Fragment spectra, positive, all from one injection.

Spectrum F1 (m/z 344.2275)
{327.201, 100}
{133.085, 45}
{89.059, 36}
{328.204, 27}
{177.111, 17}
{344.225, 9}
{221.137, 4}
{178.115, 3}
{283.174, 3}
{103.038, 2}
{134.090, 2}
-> Best structure, with high confidence: heptaethylene glycol, OCCOCCOCCOCCOCCOCCOCCO (C14H30O8, [M+NH4]+). Class: Organooxygen compounds. Observed at 2.3 min.
Chance of each structure for C14H30O8 [M+NH4]+: heptaethylene glycol, OCCOCCOCCOCCOCCOCCOCCO, p=97% | something else, p=3%
Peaks: 344.225 = C14H34NO8+ (precursor) | 327.201 = C14H31O8+ loss of NH3 | 177.111 = C8H17O4+ (*CCOCCOCCOCCO) | 133.085 = C6H13O3+ (*CCOCCOCCO) | 89.059 = C4H9O2+ (*CCOCCO)

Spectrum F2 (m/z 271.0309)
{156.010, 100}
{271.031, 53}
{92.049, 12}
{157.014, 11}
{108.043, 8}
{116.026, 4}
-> Neutral formula C9H10N4O2S2 ([M+H]+); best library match sulfamethizole, SMILES Cc1nnc(NS(=O)(=O)c2ccc(N)cc2)s1. Belongs to Benzenoids / Benzene and substituted derivatives. Observed at 2.4 min.
Peaks: 271.031 = C9H11N4O2S2+ (precursor) | 108.043 = C6H6NO+ | 92.049 = C6H6N+ (*c1ccc(N)cc1)

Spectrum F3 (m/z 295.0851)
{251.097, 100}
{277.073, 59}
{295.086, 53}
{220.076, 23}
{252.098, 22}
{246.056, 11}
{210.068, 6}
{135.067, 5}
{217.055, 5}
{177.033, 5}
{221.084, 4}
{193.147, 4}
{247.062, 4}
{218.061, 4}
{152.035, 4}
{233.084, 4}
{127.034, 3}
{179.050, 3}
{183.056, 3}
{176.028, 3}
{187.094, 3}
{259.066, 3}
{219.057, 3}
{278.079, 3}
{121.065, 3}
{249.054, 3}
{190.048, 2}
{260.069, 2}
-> C12H15N4O3S+; most likely C12H14N4O3S as [M+H]+. No structure assigned. Observed at 2.4 min.
Peaks: 295.086 = C12H15N4O3S+ (precursor) | 277.073 = C12H13N4O2S+ loss of H2O | 251.097 = C11H15N4OS+ loss of CO2 | 246.056 = C11H10N4OS+• | 221.084 = C10H13N4S+ loss of C2H2O3 | 220.076 = C10H12N4S+• | 210.068 = C9H12N3OS+ loss of C3H3NO2 | 177.033 = C5H9N2O3S+ | 135.067 = C6H7N4+

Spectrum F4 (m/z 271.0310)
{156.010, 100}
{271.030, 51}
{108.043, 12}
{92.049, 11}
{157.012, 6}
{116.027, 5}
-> sulfamethizole, C9H10N4O2S2, [M+H]+, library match (level 2). SMILES Cc1nnc(NS(=O)(=O)c2ccc(N)cc2)s1. Class: Benzenoids / Benzene and substituted derivatives. Observed at 2.5 min.
Peaks: 271.030 = C9H11N4O2S2+ (precursor) | 156.010 = C6H6NO2S+ (*S(=O)(=O)c1ccc(N)cc1) | 116.027 = C3H6N3S+ | 108.043 = C4H4N4+• | 92.049 = C6H6N+ (*c1ccc(N)cc1)

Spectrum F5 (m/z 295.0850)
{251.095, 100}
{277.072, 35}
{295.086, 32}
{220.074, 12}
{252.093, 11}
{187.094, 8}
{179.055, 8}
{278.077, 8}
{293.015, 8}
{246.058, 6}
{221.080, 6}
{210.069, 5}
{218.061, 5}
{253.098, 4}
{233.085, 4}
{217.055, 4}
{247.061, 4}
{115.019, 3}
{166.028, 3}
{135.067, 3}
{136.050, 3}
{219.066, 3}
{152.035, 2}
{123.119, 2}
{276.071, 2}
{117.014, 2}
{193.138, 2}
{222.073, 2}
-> C12H15N4O3S+; most likely C12H14N4O3S as [M+H]+. No structure assigned. Observed at 2.5 min.
Peaks: 295.086 = C12H15N4O3S+ (precursor) | 251.095 = C11H15N4OS+ loss of CO2 | 233.085 = C11H13N4S+ loss of CH2O3 | 210.069 = C9H12N3OS+ loss of C3H3NO2

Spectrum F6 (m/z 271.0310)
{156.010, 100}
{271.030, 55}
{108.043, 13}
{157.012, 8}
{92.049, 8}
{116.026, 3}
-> Level 2: sulfamethizole | C9H10N4O2S2 | [M+H]+ | Cc1nnc(NS(=O)(=O)c2ccc(N)cc2)s1. Class: Benzenoids > Benzene and substituted derivatives. Observed at 2.5 min.
Peaks: 271.030 = C9H11N4O2S2+ (precursor) | 156.010 = C6H6NO2S+ (*S(=O)(=O)c1ccc(N)cc1) | 108.043 = C4H4N4+• | 92.049 = C6H6N+ (*c1ccc(N)cc1)

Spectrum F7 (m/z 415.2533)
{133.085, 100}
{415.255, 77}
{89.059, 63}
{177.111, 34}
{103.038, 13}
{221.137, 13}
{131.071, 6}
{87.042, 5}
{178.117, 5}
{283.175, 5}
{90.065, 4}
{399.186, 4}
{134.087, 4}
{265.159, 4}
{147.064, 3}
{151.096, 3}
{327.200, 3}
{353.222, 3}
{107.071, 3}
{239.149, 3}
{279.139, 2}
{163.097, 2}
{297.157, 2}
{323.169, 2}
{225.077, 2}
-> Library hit: Nonaethylene glycol; C18H38O10; [M+H]+; C(O)COCCOCCOCCOCCOCCOCCOCCOCCO. Stereochemistry is not determined. Belongs to Organooxygen compounds. Observed at 2.6 min.
Peaks: 415.255 = C18H39O10+ (precursor) | 327.200 = C14H31O8+ (*OCCOCCOCCOCCOCCOCCOCCO) | 283.175 = C12H27O7+ (*OCCOCCOCCOCCOCCOCCO) | 239.149 = C10H23O6+ (*OCCOCCOCCOCCOCCO) | 221.137 = C10H21O5+ (*CCOCCOCCOCCOCCO) | 177.111 = C8H17O4+ (*CCOCCOCCOCCO) | 133.085 = C6H13O3+ (*CCOCCOCCO) | 131.071 = C6H11O3+ | 107.071 = C4H11O3+ (*OCCOCCO) | 89.059 = C4H9O2+ (*CCOCCO)

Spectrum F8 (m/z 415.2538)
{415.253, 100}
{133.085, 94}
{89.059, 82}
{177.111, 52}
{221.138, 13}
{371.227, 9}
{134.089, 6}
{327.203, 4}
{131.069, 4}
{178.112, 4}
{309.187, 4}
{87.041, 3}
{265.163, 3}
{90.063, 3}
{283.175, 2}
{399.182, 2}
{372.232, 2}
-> C18H38O10, seen as [M+H]+. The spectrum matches Nonaethylene glycol, OCCOCCOCCOCCOCCOCCOCCOCCOCCO (MSI level 2). Belongs to Organic oxygen compounds / Organooxygen compounds. Observed at 2.6 min.
Peaks: 415.253 = C18H39O10+ (precursor) | 371.227 = C16H35O9+ loss of C2H4O | 327.203 = C14H31O8+ (*OCCOCCOCCOCCOCCOCCOCCO) | 283.175 = C12H27O7+ (*OCCOCCOCCOCCOCCOCCO) | 265.163 = C12H25O6+ (*CCOCCOCCOCCOCCOCCO) | 221.138 = C10H21O5+ (*CCOCCOCCOCCOCCO) | 177.111 = C8H17O4+ (*CCOCCOCCOCCO) | 133.085 = C6H13O3+ (*CCOCCOCCO) | 89.059 = C4H9O2+ (*CCOCCO)

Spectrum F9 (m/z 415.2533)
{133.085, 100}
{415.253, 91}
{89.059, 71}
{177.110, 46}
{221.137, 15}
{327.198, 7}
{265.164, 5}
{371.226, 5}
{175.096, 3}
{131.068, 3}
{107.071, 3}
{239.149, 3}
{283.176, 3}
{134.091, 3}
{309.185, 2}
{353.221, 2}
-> Nonaethylene glycol, C18H38O10, [M+H]+, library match (level 2). SMILES OCCOCCOCCOCCOCCOCCOCCOCCOCCO. Class: Organooxygen compounds. Observed at 2.6 min.
Peaks: 371.226 = C16H35O9+ loss of C2H4O | 283.176 = C12H27O7+ (*OCCOCCOCCOCCOCCOCCO) | 265.164 = C12H25O6+ (*CCOCCOCCOCCOCCOCCO) | 239.149 = C10H23O6+ (*OCCOCCOCCOCCOCCO) | 221.137 = C10H21O5+ (*CCOCCOCCOCCOCCO) | 175.096 = C8H15O4+ | 133.085 = C6H13O3+ (*CCOCCOCCO) | 107.071 = C4H11O3+ (*OCCOCCO) | 89.059 = C4H9O2+ (*CCOCCO)

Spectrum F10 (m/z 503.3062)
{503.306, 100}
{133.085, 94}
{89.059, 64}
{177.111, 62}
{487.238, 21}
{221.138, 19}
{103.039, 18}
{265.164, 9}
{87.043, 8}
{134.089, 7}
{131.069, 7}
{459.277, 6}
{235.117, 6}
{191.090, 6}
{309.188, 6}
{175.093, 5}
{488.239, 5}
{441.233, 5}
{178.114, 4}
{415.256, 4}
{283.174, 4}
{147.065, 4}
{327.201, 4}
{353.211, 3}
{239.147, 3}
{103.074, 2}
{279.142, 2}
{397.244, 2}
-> Tentative: undecaethylene glycol (C22H46O12, [M+H]+), OCCOCCOCCOCCOCCOCCOCCOCCOCCOCCOCCO, or a close isomer. Belongs to Organic oxygen compounds > Organooxygen compounds. Observed at 2.8 min.
Peaks: 503.306 = C22H47O12+ (precursor) | 327.201 = C14H31O8+ | 283.174 = C12H27O7+ | 265.164 = C12H25O6+ | 221.138 = C10H21O5+ | 177.111 = C8H17O4+ | 133.085 = C6H13O3+ | 131.069 = C6H11O3+ | 89.059 = C4H9O2+

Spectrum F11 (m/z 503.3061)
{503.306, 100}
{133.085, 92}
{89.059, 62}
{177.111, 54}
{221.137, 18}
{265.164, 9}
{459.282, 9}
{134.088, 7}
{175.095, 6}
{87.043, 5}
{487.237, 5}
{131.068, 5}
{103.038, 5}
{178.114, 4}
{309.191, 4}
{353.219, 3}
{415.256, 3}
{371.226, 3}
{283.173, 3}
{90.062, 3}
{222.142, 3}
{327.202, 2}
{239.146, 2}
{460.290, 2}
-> Putatively undecaethylene glycol (C22H46O12, [M+H]+): OCCOCCOCCOCCOCCOCCOCCOCCOCCOCCOCCO. Belongs to Organooxygen compounds. Observed at 2.8 min.
Peaks: 503.306 = C22H47O12+ (precursor) | 459.282 = C20H43O11+ loss of C2H4O | 327.202 = C14H31O8+ (*OCCOCCOCCOCCOCCOCCOCCO) | 283.173 = C12H27O7+ (*OCCOCCOCCOCCOCCOCCO) | 265.164 = C12H25O6+ (*CCOCCOCCOCCOCCOCCO) | 221.137 = C10H21O5+ (*CCOCCOCCOCCOCCO) | 177.111 = C8H17O4+ (*CCOCCOCCOCCO) | 133.085 = C6H13O3+ (*CCOCCOCCO) | 89.059 = C4H9O2+ (*CCOCCO) | 87.043 = C4H7O2+

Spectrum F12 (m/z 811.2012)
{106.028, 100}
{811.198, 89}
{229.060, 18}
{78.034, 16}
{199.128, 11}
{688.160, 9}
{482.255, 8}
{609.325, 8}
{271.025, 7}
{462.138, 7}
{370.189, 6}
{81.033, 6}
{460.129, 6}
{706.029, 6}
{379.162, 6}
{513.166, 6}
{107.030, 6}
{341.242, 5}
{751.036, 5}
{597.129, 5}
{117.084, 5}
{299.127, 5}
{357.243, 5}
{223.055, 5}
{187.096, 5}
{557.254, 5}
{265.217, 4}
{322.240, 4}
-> C42H31N6O12+; most likely C42H30N6O12 as [M+H]+. No structure assigned. Class: Carboxylic acids and derivatives. Observed at 4.1 min.
Chance of each structure for C42H30N6O12 [M+H]+: inositol hexanicotinate, O=C(OC1C(OC(=O)c2cccnc2)C(OC(=O)c2cccnc2)C(OC(=O)c2cccnc2)C(OC(=O)c2cccnc2)C1OC(=O)c1cccnc1)c1cccnc1, p=47% | O=C(OC1C(OC(=O)c2cccnc2)C(OC(=O)c2cccnc2)C(OC(=O)c2ccccn2)C(OC(=O)c2cccnc2)C1OC(=O)c1cccnc1)c1cccnc1, p=18% | O=C(OC1C(OC(=O)c2cccnc2)C(OC(=O)c2cccnc2)C(OC(=O)c2cccnc2)C(OC(=O)c2cccnc2)C1OC(=O)c1cccnc1)c1ccncc1, p=10% | something else, p=25%
Peaks: 811.198 = C42H31N6O12+ (precursor) | 229.060 = C12H9N2O3+ | 106.028 = C6H4NO+ | 81.033 = C5H5O+ | 78.034 = C5H4N+

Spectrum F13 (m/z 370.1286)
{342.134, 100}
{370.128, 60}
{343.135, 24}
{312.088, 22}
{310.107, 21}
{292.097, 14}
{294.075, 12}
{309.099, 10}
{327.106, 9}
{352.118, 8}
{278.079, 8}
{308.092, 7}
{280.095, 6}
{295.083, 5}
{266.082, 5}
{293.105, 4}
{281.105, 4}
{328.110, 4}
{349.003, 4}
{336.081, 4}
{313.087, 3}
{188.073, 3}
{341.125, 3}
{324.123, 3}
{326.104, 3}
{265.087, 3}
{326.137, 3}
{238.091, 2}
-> C20H20NO6+; most likely C20H19NO6 as [M+H]+. No structure assigned. Observed at 4.6 min.
Chance of each structure for C20H19NO6 [M+H]+: COc1ccc(C=C2c3cc4c(cc3CCN2C=O)OCO4)c(O)c1OC, p=8% | COc1c(O)ccc(-c2ccc3cc(O)c(O)cc3c2N(C)C=O)c1OC (in silico), p=4% | something else, p=88%
Peaks: 370.128 = C20H20NO6+ (precursor) | 352.118 = C20H18NO5+ loss of H2O | 342.134 = C19H20NO5+ loss of CO | 312.088 = C17H14NO5+ loss of C3H6O | 310.107 = C18H16NO4+ loss of C2H4O2 | 309.099 = C18H15NO4+• | 308.092 = C18H14NO4+ loss of C2H6O2 | 294.075 = C17H12NO4+ loss of C3H8O2 | 292.097 = C18H14NO3+ loss of C2H6O3 | 280.095 = C17H14NO3+ loss of C3H6O3 | 266.082 = C16H12NO3+

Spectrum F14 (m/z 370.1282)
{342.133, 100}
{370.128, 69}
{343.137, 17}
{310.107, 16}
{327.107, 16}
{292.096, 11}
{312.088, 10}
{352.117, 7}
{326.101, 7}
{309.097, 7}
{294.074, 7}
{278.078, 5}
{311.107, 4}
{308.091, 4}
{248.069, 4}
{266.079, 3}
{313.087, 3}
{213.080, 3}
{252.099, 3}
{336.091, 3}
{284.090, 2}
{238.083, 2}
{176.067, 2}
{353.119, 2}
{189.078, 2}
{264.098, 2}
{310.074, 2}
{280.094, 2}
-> C20H20NO6+; most likely C20H19NO6 as [M+H]+. No structure assigned. Observed at 4.6 min.
Chance of each structure for C20H19NO6 [M+H]+: COc1ccc(C=C2c3cc4c(cc3CCN2C=O)OCO4)c(O)c1OC, p=8% | COc1c(O)ccc(-c2ccc3cc(O)c(O)cc3c2N(C)C=O)c1OC (in silico), p=4% | something else, p=88%
Peaks: 370.128 = C20H20NO6+ (precursor) | 352.117 = C20H18NO5+ loss of H2O | 342.133 = C19H20NO5+ loss of CO | 326.101 = C18H16NO5+ loss of C2H4O | 312.088 = C17H14NO5+ loss of C3H6O | 310.107 = C18H16NO4+ loss of C2H4O2 | 308.091 = C18H14NO4+ loss of C2H6O2 | 294.074 = C17H12NO4+ loss of C3H8O2 | 292.096 = C18H14NO3+ loss of C2H6O3

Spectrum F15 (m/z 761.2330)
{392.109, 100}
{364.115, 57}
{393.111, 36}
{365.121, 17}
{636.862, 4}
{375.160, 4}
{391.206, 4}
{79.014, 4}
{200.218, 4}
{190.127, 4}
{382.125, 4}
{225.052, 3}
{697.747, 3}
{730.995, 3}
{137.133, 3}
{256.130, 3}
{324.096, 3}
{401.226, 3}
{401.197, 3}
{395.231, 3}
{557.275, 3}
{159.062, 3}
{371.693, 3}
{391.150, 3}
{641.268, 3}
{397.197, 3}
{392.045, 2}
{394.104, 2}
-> C40H38N2NaO12+; most likely C20H19NO6 as [2M+Na]+. No structure assigned. This ion alone may not settle the call. Observed at 4.6 min.
Peaks: 392.109 = C20H19NNaO6+ | 364.115 = C19H19NNaO5+

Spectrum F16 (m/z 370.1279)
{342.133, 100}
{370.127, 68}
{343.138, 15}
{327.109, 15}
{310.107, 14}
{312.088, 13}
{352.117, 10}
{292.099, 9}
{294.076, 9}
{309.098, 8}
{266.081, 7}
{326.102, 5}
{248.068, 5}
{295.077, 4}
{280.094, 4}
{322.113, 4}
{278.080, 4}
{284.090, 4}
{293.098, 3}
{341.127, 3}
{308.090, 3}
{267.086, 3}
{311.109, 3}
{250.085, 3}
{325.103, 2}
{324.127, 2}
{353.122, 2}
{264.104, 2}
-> C20H20NO6+; most likely C20H19NO6 as [M+H]+. No structure assigned. Observed at 4.6 min.
Chance of each structure for C20H19NO6 [M+H]+: COc1ccc(C=C2c3cc4c(cc3CCN2C=O)OCO4)c(O)c1OC, p=8% | COc1c(O)ccc(-c2ccc3cc(O)c(O)cc3c2N(C)C=O)c1OC (in silico), p=4% | something else, p=88%
Peaks: 370.127 = C20H20NO6+ (precursor) | 352.117 = C20H18NO5+ loss of H2O | 342.133 = C19H20NO5+ loss of CO | 327.109 = C18H17NO5+• | 326.102 = C18H16NO5+ loss of C2H4O | 312.088 = C17H14NO5+ loss of C3H6O | 310.107 = C18H16NO4+ loss of C2H4O2 | 294.076 = C17H12NO4+ loss of C3H8O2 | 266.081 = C16H12NO3+

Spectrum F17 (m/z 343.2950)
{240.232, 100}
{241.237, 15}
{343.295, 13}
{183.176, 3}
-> Composition C19H39N2O3+; not identified further. Class: Carboxylic acids and derivatives. Observed at 4.6 min.
Peaks: 343.295 = C19H39N2O3+ (precursor) | 240.232 = C15H30NO+

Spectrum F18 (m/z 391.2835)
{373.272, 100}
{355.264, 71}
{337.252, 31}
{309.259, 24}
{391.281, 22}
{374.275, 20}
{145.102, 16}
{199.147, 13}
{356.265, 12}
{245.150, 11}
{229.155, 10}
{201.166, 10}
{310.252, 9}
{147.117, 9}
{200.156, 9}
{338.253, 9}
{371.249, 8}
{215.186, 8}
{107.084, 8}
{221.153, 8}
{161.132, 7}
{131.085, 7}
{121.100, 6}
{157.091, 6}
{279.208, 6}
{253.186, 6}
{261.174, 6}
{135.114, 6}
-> Composition C24H39O4+; not identified further. Class: Steroids and steroid derivatives. Observed at 5.0 min.
Chance of each structure for C24H38O4 [M+H]+: 3a,7k-chenodeoxy-cholic-acid, CC(CCC(=O)O)C1CCC2C3C(=O)CC4CC(O)CCC4(C)C3CCC12C, p=26% | 3beta-Hydroxy-11-oxo-5beta-cholan-24-oic Acid, CC(CCC(=O)O)C1CCC2C3CCC4CC(O)CCC4(C)C3C(=O)CC12C, p=10% | CC(CCC(=O)O)C1CCC2C3CC(=O)C4CC(O)CCC4(C)C3CCC12C, p=5% | 12-Ketolithocholic acid, CC(CCC(=O)O)C1CCC2C3CCC4CC(O)CCC4(C)C3CC(=O)C12C, p=4% | something else, p=55%
Peaks: 391.281 = C24H39O4+ (precursor) | 373.272 = C24H37O3+ loss of H2O | 355.264 = C24H35O2+ loss of 2 H2O | 337.252 = C24H33O+ loss of 3 H2O | 309.259 = C23H33+ loss of CH6O4 | 221.153 = C14H21O2+ | 199.147 = C15H19+ | 161.132 = C12H17+ | 147.117 = C11H15+ | 131.085 = C10H11+ | 121.100 = C9H13+ | 107.084 = C8H11+

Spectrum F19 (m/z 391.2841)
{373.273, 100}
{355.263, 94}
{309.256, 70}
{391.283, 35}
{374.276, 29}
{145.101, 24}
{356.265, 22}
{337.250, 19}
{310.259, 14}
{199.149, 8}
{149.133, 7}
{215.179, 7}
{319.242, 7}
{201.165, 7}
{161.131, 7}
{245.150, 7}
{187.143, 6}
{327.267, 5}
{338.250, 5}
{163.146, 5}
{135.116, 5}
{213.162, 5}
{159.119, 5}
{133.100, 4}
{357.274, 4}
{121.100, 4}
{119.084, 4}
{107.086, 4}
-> Tentative: 12-Ketolithocholic acid (C24H38O4, [M+H]+), CC(CCC(=O)O)C1CCC2C3CCC4CC(O)CCC4(C)C3CC(=O)C12C, or a close isomer. Class: Lipids and lipid-like molecules / Steroids and steroid derivatives. Observed at 5.0 min.
Peaks: 391.283 = C24H39O4+ (precursor) | 373.273 = C24H37O3+ loss of H2O | 355.263 = C24H35O2+ loss of 2 H2O | 337.250 = C24H33O+ loss of 3 H2O | 327.267 = C23H35O+ loss of CH2O2 + H2O | 319.242 = C24H31+ loss of H8O4 | 309.256 = C23H33+ loss of CH6O4 | 215.179 = C16H23+ | 199.149 = C15H19+ | 149.133 = C11H17+ | 145.101 = C11H13+

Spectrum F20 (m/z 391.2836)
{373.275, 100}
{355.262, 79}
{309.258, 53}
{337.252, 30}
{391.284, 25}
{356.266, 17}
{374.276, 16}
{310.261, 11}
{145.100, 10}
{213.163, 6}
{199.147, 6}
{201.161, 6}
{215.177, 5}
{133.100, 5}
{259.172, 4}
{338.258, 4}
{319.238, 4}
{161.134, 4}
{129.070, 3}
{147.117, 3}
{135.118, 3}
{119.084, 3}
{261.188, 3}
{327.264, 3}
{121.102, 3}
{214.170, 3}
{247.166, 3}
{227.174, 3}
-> Neutral formula C24H38O4 ([M+H]+); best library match 12-Ketolithocholic acid, SMILES CC(CCC(=O)O)C1CCC2C3CCC4CC(O)CCC4(C)C3CC(=O)C12C. A positional isomer or stereoisomer could give the same spectrum. (Steroids and steroid derivatives). Observed at 5.0 min.
Peaks: 391.284 = C24H39O4+ (precursor) | 373.275 = C24H37O3+ loss of H2O | 355.262 = C24H35O2+ loss of 2 H2O | 337.252 = C24H33O+ loss of 3 H2O | 309.258 = C23H33+ loss of CH6O4 | 213.163 = C16H21+ | 199.147 = C15H19+ | 145.100 = C11H13+

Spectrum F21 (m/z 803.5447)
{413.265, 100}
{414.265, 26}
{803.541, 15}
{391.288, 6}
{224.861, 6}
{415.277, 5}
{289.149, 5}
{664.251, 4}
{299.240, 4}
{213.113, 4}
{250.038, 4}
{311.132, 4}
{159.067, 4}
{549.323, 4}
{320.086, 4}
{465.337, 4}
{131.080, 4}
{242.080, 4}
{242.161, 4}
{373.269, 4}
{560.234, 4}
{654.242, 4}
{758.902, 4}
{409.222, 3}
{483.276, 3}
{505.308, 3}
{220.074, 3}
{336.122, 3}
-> Composition C48H76NaO8+; not identified further. Class: Steroids and steroid derivatives. Observed at 5.1 min.
Peaks: 803.541 = C48H76NaO8+ (precursor) | 413.265 = C24H38NaO4+

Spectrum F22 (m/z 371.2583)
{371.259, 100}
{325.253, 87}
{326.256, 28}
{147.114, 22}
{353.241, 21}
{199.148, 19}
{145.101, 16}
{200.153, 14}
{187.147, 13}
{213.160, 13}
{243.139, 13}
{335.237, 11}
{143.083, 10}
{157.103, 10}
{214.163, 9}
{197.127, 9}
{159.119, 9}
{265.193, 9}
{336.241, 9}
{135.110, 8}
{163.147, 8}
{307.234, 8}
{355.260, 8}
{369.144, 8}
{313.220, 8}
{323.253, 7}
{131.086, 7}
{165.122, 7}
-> Composition C24H35O3+; not identified further. Possibly formed in the source. Observed at 5.1 min.
Peaks: 371.259 = C24H35O3+ (precursor) | 335.237 = C24H31O+ loss of 2 H2O | 325.253 = C23H33O+ loss of CH2O2 | 265.193 = C20H25+ | 243.139 = C16H19O2+ | 199.148 = C15H19+ | 187.147 = C14H19+ | 163.147 = C12H19+ | 145.101 = C11H13+ | 131.086 = C10H11+

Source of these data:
Sample origin: Homo sapiens
Instrument: maXis impact HD
Study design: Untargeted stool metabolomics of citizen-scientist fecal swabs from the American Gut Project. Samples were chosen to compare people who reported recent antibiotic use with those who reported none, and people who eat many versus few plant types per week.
Extract: 90% ethanol-water
Method: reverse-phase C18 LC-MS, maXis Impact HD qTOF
Material: stool (fecal swab)
Study: American Gut Phase 1 - Metabolomics
Tags: human, stool, fecal, metabolome
MassIVE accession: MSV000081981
